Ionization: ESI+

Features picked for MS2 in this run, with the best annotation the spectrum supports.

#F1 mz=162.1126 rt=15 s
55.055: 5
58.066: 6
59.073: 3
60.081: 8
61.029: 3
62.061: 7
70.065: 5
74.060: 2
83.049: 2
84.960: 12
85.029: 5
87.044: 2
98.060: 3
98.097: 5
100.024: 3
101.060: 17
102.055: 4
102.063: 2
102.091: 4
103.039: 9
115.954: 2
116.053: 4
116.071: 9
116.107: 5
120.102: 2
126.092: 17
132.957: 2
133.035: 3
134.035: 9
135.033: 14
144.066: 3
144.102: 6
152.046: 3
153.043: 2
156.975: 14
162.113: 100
Composition C7H16NO3+; not identified further. Confidence 1.00.
Annotated peaks: 162.113 = C7H16NO3+ precursor | 144.102 = C7H14NO2+ | 126.092 = C7H12NO+ | 120.102 = C5H14NO2+ | 116.107 = C6H14NO+ | 116.071 = C5H10NO2+ | 103.039 = C4H7O3+ | 102.091 = C5H12NO+ | 102.055 = C4H8NO2+ | 101.060 = C5H9O2+ | 98.097 = C6H12N+ | 98.060 = C5H8NO+ | 87.044 = C4H7O2+ | 85.029 = C4H5O2+ | 83.049 = C5H7O+ | 74.060 = C3H8NO+ | 70.065 = C4H8N+ | 62.061 = C2H8NO+ | 61.029 = C2H5O2+ | 60.081 = C3H10N+ | 58.066 = C3H8N+ | 55.055 = C4H7+

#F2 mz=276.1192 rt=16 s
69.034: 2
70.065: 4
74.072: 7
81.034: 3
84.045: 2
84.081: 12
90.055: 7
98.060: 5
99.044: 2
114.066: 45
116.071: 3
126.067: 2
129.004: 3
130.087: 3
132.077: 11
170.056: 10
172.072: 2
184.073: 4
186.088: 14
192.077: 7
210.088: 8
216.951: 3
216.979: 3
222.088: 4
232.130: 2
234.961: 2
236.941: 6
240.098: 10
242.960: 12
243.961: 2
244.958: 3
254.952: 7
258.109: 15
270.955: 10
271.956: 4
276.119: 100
Composition C10H18N3O6+; not identified further. Confidence 0.97.
Annotated peaks: 276.119 = C10H18N3O6+ precursor | 258.109 = C10H16N3O5+ | 240.098 = C10H14N3O4+ | 232.130 = C9H18N3O4+ | 222.088 = C10H12N3O3+ | 210.088 = C9H12N3O3+ | 192.077 = C9H10N3O2+ | 186.088 = C7H12N3O3+ | 184.073 = C7H10N3O3+ | 172.072 = C6H10N3O3+ | 170.056 = C6H8N3O3+ | 132.077 = C4H10N3O2+ | 130.087 = C6H12NO2+ | 126.067 = C5H8N3O+ | 114.066 = C4H8N3O+ | 99.044 = C5H7O2+ | 98.060 = C5H8NO+ | 90.055 = C3H8NO2+ | 84.081 = C5H10N+ | 84.045 = C4H6NO+ | 81.034 = C5H5O+ | 70.065 = C4H8N+ | 69.034 = C4H5O+

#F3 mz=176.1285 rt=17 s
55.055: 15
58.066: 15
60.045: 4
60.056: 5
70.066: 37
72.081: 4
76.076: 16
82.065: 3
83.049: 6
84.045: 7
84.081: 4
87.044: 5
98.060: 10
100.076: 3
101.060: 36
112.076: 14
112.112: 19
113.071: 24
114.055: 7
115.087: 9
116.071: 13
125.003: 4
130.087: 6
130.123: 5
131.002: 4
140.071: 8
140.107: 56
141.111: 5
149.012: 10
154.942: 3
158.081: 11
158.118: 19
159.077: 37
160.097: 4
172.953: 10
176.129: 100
C8H18NO3+; most likely C8H17NO3 as [M+H]+. No structure assigned. Confidence 0.96.
Candidates for C8H17NO3 [M+H]+, with the chance of each: 5-(2-hydroxypropylamino)pentanoic acid, CC(O)CNCCCCC(=O)O (0.33) | 5-(1-hydroxypropan-2-ylamino)pentanoic acid, CC(CO)NCCCCC(=O)O (0.06) | not listed (0.61)
Annotated peaks: 176.129 = C8H18NO3+ precursor | 160.097 = C7H14NO3+ | 158.118 = C8H16NO2+ | 140.107 = C8H14NO+ | 130.123 = C7H16NO+ | 130.087 = C6H12NO2+ | 116.071 = C5H10NO2+ | 114.055 = C5H8NO2+ | 112.112 = C7H14N+ | 112.076 = C6H10NO+ | 101.060 = C5H9O2+ | 100.076 = C5H10NO+ | 98.060 = C5H8NO+ | 87.044 = C4H7O2+ | 84.081 = C5H10N+ | 84.045 = C4H6NO+ | 83.049 = C5H7O+ | 82.065 = C5H8N+ | 76.076 = C3H10NO+ | 72.081 = C4H10N+ | 70.066 = C4H8N+ | 60.045 = C2H6NO+ | 58.066 = C3H8N+ | 55.055 = C4H7+

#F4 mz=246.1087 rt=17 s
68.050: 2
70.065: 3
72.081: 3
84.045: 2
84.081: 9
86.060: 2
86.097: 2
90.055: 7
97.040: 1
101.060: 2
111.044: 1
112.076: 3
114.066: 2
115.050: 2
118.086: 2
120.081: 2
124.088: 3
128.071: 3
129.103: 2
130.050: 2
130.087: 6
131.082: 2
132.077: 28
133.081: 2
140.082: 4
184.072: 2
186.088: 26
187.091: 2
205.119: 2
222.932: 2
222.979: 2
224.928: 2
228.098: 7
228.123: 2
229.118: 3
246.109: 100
Composition C9H16N3O5+; not identified further. Confidence 0.97.
Annotated peaks: 246.109 = C9H16N3O5+ precursor | 228.098 = C9H14N3O4+ | 186.088 = C7H12N3O3+ | 184.072 = C7H10N3O3+ | 140.082 = C6H10N3O+ | 132.077 = C4H10N3O2+ | 131.082 = C5H11N2O2+ | 130.087 = C6H12NO2+ | 130.050 = C5H8NO3+ | 129.103 = C6H13N2O+ | 128.071 = C6H10NO2+ | 124.088 = C6H10N3+ | 120.081 = C8H10N+ | 118.086 = C5H12NO2+ | 115.050 = C4H7N2O2+ | 114.066 = C4H8N3O+ | 112.076 = C6H10NO+ | 111.044 = C6H7O2+ | 101.060 = C5H9O2+ | 97.040 = C4H5N2O+ | 90.055 = C3H8NO2+ | 86.097 = C5H12N+ | 86.060 = C4H8NO+ | 84.081 = C5H10N+ | 84.045 = C4H6NO+ | 72.081 = C4H10N+ | 70.065 = C4H8N+ | 68.050 = C4H6N+

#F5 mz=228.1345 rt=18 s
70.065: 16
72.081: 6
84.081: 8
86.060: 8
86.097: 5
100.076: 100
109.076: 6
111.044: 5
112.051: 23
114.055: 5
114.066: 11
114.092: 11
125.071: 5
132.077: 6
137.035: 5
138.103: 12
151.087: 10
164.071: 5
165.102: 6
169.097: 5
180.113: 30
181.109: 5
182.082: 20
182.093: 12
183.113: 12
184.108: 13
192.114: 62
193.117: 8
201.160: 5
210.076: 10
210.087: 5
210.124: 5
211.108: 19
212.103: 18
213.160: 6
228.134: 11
C10H18N3O3+; most likely C10H17N3O3 as [M+H]+. No structure assigned. Confidence 0.84.
Candidates for C10H17N3O3 [M+H]+, with the chance of each: CC(O)CNC(Cc1cncn1C)C(=O)O (0.07) | 4-amino-5-[(2S)-2-formylpyrrolidin-1-yl]-5-oxopentanamide, NC(=O)CCC(N)C(=O)N1CCCC1C=O (0.05) | not listed (0.88)
Annotated peaks: 228.134 = C10H18N3O3+ precursor | 212.103 = C9H14N3O3+ | 211.108 = C10H15N2O3+ | 210.124 = C10H16N3O2+ | 192.114 = C10H14N3O+ | 184.108 = C8H14N3O2+ | 183.113 = C9H15N2O2+ | 182.093 = C8H12N3O2+ | 182.082 = C9H12NO3+ | 180.113 = C9H14N3O+ | 169.097 = C8H13N2O2+ | 165.102 = C9H13N2O+ | 164.071 = C9H10NO2+ | 151.087 = C8H11N2O+ | 138.103 = C7H12N3+ | 132.077 = C4H10N3O2+ | 125.071 = C6H9N2O+ | 114.092 = C6H12NO+ | 114.066 = C4H8N3O+ | 112.051 = C4H6N3O+ | 111.044 = C6H7O2+ | 109.076 = C6H9N2+ | 100.076 = C5H10NO+ | 86.097 = C5H12N+ | 86.060 = C4H8NO+ | 84.081 = C5H10N+ | 72.081 = C4H10N+ | 70.065 = C4H8N+

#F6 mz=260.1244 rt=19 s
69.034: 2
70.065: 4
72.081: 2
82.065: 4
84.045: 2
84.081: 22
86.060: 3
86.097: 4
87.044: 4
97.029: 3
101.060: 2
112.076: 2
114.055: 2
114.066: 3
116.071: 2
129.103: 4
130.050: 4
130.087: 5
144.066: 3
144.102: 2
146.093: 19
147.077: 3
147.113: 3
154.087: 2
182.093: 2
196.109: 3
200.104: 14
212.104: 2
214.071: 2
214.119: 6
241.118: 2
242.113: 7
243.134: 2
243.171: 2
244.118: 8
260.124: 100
Composition C10H18N3O5+; not identified further. Confidence 0.99.
Annotated peaks: 260.124 = C10H18N3O5+ precursor | 242.113 = C10H16N3O4+ | 214.119 = C9H16N3O3+ | 214.071 = C9H12NO5+ | 212.104 = C9H14N3O3+ | 200.104 = C8H14N3O3+ | 196.109 = C9H14N3O2+ | 182.093 = C8H12N3O2+ | 154.087 = C8H12NO2+ | 147.113 = C6H15N2O2+ | 147.077 = C5H11N2O3+ | 146.093 = C5H12N3O2+ | 144.102 = C7H14NO2+ | 144.066 = C6H10NO3+ | 130.087 = C6H12NO2+ | 130.050 = C5H8NO3+ | 129.103 = C6H13N2O+ | 116.071 = C5H10NO2+ | 114.066 = C4H8N3O+ | 114.055 = C5H8NO2+ | 112.076 = C6H10NO+ | 101.060 = C5H9O2+ | 97.029 = C5H5O2+ | 87.044 = C4H7O2+ | 86.097 = C5H12N+ | 86.060 = C4H8NO+ | 84.081 = C5H10N+ | 84.045 = C4H6NO+ | 82.065 = C5H8N+ | 72.081 = C4H10N+ | 70.065 = C4H8N+ | 69.034 = C4H5O+

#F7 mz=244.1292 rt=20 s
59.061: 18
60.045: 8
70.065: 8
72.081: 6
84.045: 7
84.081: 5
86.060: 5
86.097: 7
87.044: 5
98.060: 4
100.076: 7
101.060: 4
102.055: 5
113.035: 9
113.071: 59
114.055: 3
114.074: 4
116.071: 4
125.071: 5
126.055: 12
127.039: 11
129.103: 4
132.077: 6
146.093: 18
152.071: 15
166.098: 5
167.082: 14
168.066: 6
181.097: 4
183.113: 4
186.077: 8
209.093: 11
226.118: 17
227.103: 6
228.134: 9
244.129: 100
Composition C10H18N3O4+; not identified further. Confidence 0.95.
Annotated peaks: 244.129 = C10H18N3O4+ precursor | 227.103 = C10H15N2O4+ | 226.118 = C10H16N3O3+ | 209.093 = C10H13N2O3+ | 186.077 = C8H12NO4+ | 183.113 = C9H15N2O2+ | 181.097 = C9H13N2O2+ | 168.066 = C8H10NO3+ | 167.082 = C8H11N2O2+ | 166.098 = C8H12N3O+ | 152.071 = C8H10NO2+ | 146.093 = C5H12N3O2+ | 132.077 = C4H10N3O2+ | 129.103 = C6H13N2O+ | 127.039 = C6H7O3+ | 126.055 = C6H8NO2+ | 125.071 = C6H9N2O+ | 116.071 = C5H10NO2+ | 114.055 = C5H8NO2+ | 113.071 = C5H9N2O+ | 113.035 = C4H5N2O2+ | 102.055 = C4H8NO2+ | 101.060 = C5H9O2+ | 100.076 = C5H10NO+ | 98.060 = C5H8NO+ | 87.044 = C4H7O2+ | 86.097 = C5H12N+ | 86.060 = C4H8NO+ | 84.081 = C5H10N+ | 84.045 = C4H6NO+ | 72.081 = C4H10N+ | 70.065 = C4H8N+ | 60.045 = C2H6NO+ | 59.061 = C2H7N2+

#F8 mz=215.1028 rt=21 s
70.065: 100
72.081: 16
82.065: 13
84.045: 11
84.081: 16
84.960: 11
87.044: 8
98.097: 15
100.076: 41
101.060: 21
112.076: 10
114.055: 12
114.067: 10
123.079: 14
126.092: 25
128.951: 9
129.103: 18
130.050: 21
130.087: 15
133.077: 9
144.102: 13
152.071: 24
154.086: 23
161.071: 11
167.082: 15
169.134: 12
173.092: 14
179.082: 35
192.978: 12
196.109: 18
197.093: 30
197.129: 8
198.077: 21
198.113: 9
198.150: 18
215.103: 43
C9H15N2O4+; most likely C9H14N2O4 as [M+H]+. No structure assigned. Confidence 0.84.
Annotated peaks: 215.103 = C9H15N2O4+ precursor | 198.077 = C9H12NO4+ | 197.093 = C9H13N2O3+ | 179.082 = C9H11N2O2+ | 173.092 = C7H13N2O3+ | 167.082 = C8H11N2O2+ | 161.071 = C9H9N2O+ | 154.086 = C8H12NO2+ | 152.071 = C8H10NO2+ | 144.102 = C7H14NO2+ | 133.077 = C8H9N2+ | 130.087 = C6H12NO2+ | 130.050 = C5H8NO3+ | 129.103 = C6H13N2O+ | 126.092 = C7H12NO+ | 114.055 = C5H8NO2+ | 112.076 = C6H10NO+ | 101.060 = C5H9O2+ | 100.076 = C5H10NO+ | 98.097 = C6H12N+ | 87.044 = C4H7O2+ | 84.081 = C5H10N+ | 84.045 = C4H6NO+ | 82.065 = C5H8N+ | 72.081 = C4H10N+ | 70.065 = C4H8N+

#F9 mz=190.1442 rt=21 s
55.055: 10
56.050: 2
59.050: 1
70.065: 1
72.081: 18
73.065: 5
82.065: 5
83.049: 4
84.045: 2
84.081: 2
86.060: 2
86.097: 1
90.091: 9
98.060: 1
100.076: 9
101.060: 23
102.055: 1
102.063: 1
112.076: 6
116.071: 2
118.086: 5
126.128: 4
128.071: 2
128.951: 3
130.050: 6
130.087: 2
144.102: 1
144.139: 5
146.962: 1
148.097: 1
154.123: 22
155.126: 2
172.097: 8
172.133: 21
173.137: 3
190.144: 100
C9H20NO3+; most likely C9H19NO3 as [M+H]+. No structure assigned. Confidence 0.98.
Candidates for C9H19NO3 [M+H]+, with the chance of each: CC(O)C(C)NCCCCC(=O)O (in silico) (0.08) | 5-(4-hydroxybutylamino)pentanoic acid, O=C(O)CCCCNCCCCO (0.07) | not listed (0.85)
Annotated peaks: 190.144 = C9H20NO3+ precursor | 172.133 = C9H18NO2+ | 154.123 = C9H16NO+ | 148.097 = C6H14NO3+ | 144.139 = C8H18NO+ | 144.102 = C7H14NO2+ | 130.087 = C6H12NO2+ | 128.071 = C6H10NO2+ | 126.128 = C8H16N+ | 118.086 = C5H12NO2+ | 116.071 = C5H10NO2+ | 112.076 = C6H10NO+ | 102.055 = C4H8NO2+ | 101.060 = C5H9O2+ | 100.076 = C5H10NO+ | 98.060 = C5H8NO+ | 90.091 = C4H12NO+ | 86.097 = C5H12N+ | 86.060 = C4H8NO+ | 84.081 = C5H10N+ | 84.045 = C4H6NO+ | 83.049 = C5H7O+ | 82.065 = C5H8N+ | 73.065 = C4H9O+ | 72.081 = C4H10N+ | 70.065 = C4H8N+ | 56.050 = C3H6N+ | 55.055 = C4H7+

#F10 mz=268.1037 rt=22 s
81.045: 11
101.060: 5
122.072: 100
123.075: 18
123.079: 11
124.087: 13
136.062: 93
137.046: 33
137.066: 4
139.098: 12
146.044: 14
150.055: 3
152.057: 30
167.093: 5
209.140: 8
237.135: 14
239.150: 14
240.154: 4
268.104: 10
C10H14N5O4+; most likely C10H13N5O4 as [M+H]+. No structure assigned. Confidence 0.94.
Annotated peaks: 268.104 = C10H14N5O4+ precursor | 167.093 = C7H11N4O+ | 152.057 = C5H6N5O+ | 139.098 = C6H11N4+ | 137.046 = C5H5N4O+ | 136.062 = C5H6N5+ | 124.087 = C6H10N3+ | 123.079 = C6H9N3+• | 122.072 = C6H8N3+ | 101.060 = C5H9O2+ | 81.045 = C4H5N2+

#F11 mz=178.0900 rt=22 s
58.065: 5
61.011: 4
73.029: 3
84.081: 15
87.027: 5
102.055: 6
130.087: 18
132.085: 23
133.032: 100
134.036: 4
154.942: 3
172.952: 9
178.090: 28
C7H16NO2S+; most likely C7H15NO2S as [M+H]+. No structure assigned. Confidence 0.99.
Candidates for C7H15NO2S [M+H]+, with the chance of each: 2-(dimethylamino)-4-methylsulfanylbutanoic acid, CSCCC(C(=O)O)N(C)C (0.35) | 2-(ethylamino)-4-methylsulfanylbutanoic acid, CCNC(CCSC)C(=O)O (0.06) | not listed (0.59)
Annotated peaks: 178.090 = C7H16NO2S+ precursor | 133.032 = C5H9O2S+ | 132.085 = C6H14NS+ | 130.087 = C6H12NO2+ | 102.055 = C4H8NO2+ | 87.027 = C4H7S+ | 84.081 = C5H10N+ | 61.011 = C2H5S+ | 58.065 = C3H8N+

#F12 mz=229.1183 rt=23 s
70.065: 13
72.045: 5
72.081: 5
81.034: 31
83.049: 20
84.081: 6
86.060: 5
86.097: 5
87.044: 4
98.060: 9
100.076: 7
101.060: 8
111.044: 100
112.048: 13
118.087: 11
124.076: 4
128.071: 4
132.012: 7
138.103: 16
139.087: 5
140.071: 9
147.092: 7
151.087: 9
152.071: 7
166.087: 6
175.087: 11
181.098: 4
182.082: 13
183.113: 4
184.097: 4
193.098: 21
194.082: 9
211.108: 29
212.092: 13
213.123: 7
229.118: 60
Composition C10H17N2O4+; not identified further. Confidence 0.99.
Annotated peaks: 229.118 = C10H17N2O4+ precursor | 212.092 = C10H14NO4+ | 211.108 = C10H15N2O3+ | 194.082 = C10H12NO3+ | 193.098 = C10H13N2O2+ | 184.097 = C9H14NO3+ | 183.113 = C9H15N2O2+ | 182.082 = C9H12NO3+ | 181.098 = C9H13N2O2+ | 175.087 = C10H11N2O+ | 166.087 = C9H12NO2+ | 152.071 = C8H10NO2+ | 151.087 = C8H11N2O+ | 147.092 = C9H11N2+ | 140.071 = C7H10NO2+ | 139.087 = C7H11N2O+ | 128.071 = C6H10NO2+ | 124.076 = C7H10NO+ | 118.087 = C5H12NO2+ | 111.044 = C6H7O2+ | 101.060 = C5H9O2+ | 100.076 = C5H10NO+ | 98.060 = C5H8NO+ | 87.044 = C4H7O2+ | 86.097 = C5H12N+ | 86.060 = C4H8NO+ | 84.081 = C5H10N+ | 83.049 = C5H7O+ | 81.034 = C5H5O+ | 72.081 = C4H10N+ | 72.045 = C3H6NO+ | 70.065 = C4H8N+

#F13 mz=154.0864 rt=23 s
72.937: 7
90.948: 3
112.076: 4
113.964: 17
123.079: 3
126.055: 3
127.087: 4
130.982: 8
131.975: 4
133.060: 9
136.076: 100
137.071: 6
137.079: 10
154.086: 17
Composition C8H12NO2+; not identified further. Confidence 1.00.
Annotated peaks: 154.086 = C8H12NO2+ precursor | 136.076 = C8H10NO+ | 112.076 = C6H10NO+

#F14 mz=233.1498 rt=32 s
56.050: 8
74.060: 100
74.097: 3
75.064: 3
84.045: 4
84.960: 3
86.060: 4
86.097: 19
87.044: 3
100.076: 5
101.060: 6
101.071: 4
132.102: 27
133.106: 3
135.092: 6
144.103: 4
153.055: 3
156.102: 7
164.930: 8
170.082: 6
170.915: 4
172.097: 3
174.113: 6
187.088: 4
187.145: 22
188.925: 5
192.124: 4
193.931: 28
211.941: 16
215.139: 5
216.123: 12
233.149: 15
C10H21N2O4+; most likely C10H20N2O4 as [M+H]+. No structure assigned. Confidence 0.99.
Candidates for C10H20N2O4 [M+H]+, with the chance of each: Threonylleucine, CC(C)CC(NC(=O)C(N)C(C)O)C(=O)O (0.22) | Thr-Ile, CCC(C)C(NC(=O)C(N)C(C)O)C(=O)O (0.11) | not listed (0.67)
Annotated peaks: 233.149 = C10H21N2O4+ precursor | 216.123 = C10H18NO4+ | 215.139 = C10H19N2O3+ | 192.124 = C8H18NO4+ | 187.145 = C9H19N2O2+ | 174.113 = C8H16NO3+ | 170.082 = C8H12NO3+ | 156.102 = C8H14NO2+ | 144.103 = C7H14NO2+ | 135.092 = C8H11N2+ | 132.102 = C6H14NO2+ | 101.071 = C4H9N2O+ | 101.060 = C5H9O2+ | 100.076 = C5H10NO+ | 86.097 = C5H12N+ | 84.045 = C4H6NO+ | 74.060 = C3H8NO+ | 56.050 = C3H6N+

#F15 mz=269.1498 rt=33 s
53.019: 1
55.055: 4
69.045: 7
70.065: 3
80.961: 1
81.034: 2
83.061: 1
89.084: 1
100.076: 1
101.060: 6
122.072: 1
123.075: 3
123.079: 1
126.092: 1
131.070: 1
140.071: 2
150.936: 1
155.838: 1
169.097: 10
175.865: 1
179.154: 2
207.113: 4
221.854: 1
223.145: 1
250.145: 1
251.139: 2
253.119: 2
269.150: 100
C13H21N2O4+; most likely C13H20N2O4 as [M+H]+. No structure assigned. Confidence 0.77.
Annotated peaks: 269.150 = C13H21N2O4+ precursor | 253.119 = C12H17N2O4+ | 251.139 = C13H19N2O3+ | 223.145 = C12H19N2O2+ | 207.113 = C11H15N2O2+ | 179.154 = C11H19N2+ | 169.097 = C8H13N2O2+ | 140.071 = C7H10NO2+ | 131.070 = C6H11O3+ | 126.092 = C7H12NO+ | 122.072 = C8H10O+• | 101.060 = C5H9O2+ | 100.076 = C5H10NO+ | 83.061 = C4H7N2+ | 81.034 = C5H5O+ | 70.065 = C4H8N+ | 69.045 = C3H5N2+ | 55.055 = C4H7+

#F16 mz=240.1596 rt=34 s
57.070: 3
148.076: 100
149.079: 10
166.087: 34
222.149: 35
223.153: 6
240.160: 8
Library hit: Salbutamol; C13H21NO3; [M+H]+; CC(C)(C)NCC(O)c1ccc(O)c(CO)c1.
Annotated peaks: 240.160 = C13H22NO3+ precursor | 222.149 = C13H20NO2+ | 166.087 = C9H12NO2+ | 57.070 = C4H9+ (*C(C)(C)C)

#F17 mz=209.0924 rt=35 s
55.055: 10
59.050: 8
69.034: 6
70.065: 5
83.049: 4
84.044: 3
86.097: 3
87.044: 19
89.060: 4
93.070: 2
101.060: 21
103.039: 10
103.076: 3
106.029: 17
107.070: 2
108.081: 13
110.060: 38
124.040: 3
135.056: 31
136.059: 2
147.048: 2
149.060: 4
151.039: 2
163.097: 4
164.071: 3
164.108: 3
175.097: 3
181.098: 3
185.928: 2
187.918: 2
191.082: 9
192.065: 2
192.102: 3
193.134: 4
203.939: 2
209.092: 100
C10H13N2O3+; most likely C10H12N2O3 as [M+H]+. No structure assigned. Confidence 0.74.
Annotated peaks: 209.092 = C10H13N2O3+ precursor | 192.065 = C10H10NO3+ | 191.082 = C10H11N2O2+ | 181.098 = C9H13N2O2+ | 164.071 = C9H10NO2+ | 151.039 = C8H7O3+ | 149.060 = C9H9O2+ | 135.056 = C7H7N2O+ | 124.040 = C6H6NO2+ | 110.060 = C6H8NO+ | 108.081 = C7H10N+ | 106.029 = C6H4NO+ | 103.039 = C4H7O3+ | 101.060 = C5H9O2+ | 93.070 = C7H9+ | 89.060 = C4H9O2+ | 87.044 = C4H7O2+ | 84.044 = C4H6NO+ | 83.049 = C5H7O+ | 70.065 = C4H8N+ | 69.034 = C4H5O+ | 59.050 = C3H7O+ | 55.055 = C4H7+

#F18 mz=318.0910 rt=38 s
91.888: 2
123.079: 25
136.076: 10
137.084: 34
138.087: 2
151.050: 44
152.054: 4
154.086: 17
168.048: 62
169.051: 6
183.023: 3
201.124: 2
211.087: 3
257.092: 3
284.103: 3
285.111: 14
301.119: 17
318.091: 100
Formula only (level 4): C15H15N3O3S, [M+H]+.
Annotated peaks: 318.091 = C15H16N3O3S+ precursor | 285.111 = C15H15N3O3+• | 284.103 = C15H14N3O3+ | 257.092 = C14H13N2O3+ | 211.087 = C13H11N2O+ | 183.023 = C7H7N2O2S+ | 168.048 = C8H10NOS+ | 154.086 = C8H12NO2+ | 151.050 = C7H7N2O2+ | 137.084 = C8H11NO+• | 136.076 = C8H10NO+ | 123.079 = C6H9N3+•
